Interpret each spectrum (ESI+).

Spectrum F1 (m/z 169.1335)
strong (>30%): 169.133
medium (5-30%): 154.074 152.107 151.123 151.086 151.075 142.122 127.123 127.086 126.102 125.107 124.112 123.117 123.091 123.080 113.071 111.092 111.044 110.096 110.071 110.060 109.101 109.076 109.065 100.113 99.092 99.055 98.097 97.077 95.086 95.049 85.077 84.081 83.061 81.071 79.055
The ion is C9H17N2O+. Estimated probability 0.96. Observed at 0.5 min.

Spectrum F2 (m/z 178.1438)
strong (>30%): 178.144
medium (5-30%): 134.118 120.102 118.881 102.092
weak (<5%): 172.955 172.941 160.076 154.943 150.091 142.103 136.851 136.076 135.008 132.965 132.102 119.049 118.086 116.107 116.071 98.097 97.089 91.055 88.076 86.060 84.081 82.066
The ion is C8H20NO3+. Class: Organonitrogen compounds. Estimated probability 0.95. Observed at 0.7 min.
Candidates for C8H20NO3 [M]+, with the chance of each: bis(2-hydroxyethyl)-(3-hydroxypropyl)-methylazanium, C[N+](CCO)(CCO)CCCO (36%) | bis(2-hydroxyethyl)-(2-hydroxypropyl)-methylazanium, CC(O)C[N+](C)(CCO)CCO (3%) | other (61%)

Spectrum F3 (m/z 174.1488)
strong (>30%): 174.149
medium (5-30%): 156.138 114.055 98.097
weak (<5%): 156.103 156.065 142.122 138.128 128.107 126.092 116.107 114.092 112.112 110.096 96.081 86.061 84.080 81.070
The ion is C9H20NO2+. Estimated probability 1.00. Observed at 0.8 min.

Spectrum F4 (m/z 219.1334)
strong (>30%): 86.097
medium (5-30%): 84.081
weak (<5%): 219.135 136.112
Fragment formulas: 86.097 C5H12N+, 84.081 C5H10N+. The ion is C9H19N2O4+. Estimated probability 1.00. Observed at 0.8 min.

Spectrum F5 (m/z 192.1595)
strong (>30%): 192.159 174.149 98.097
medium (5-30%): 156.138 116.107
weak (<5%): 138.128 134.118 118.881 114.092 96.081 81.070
Neutral formula C9H21NO3 ([M+H]+); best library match Triisopropanolamine, SMILES CC(O)CN(CC(C)O)CC(C)O. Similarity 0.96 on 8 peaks. Observed at 0.7 min.

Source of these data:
Source given for the study: environmental samples
Instrument: Q Exactive
Preparation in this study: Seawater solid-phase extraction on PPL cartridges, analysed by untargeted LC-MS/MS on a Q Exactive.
Extract: PPL solid-phase extraction
Material: coastal sea water DOM
Study: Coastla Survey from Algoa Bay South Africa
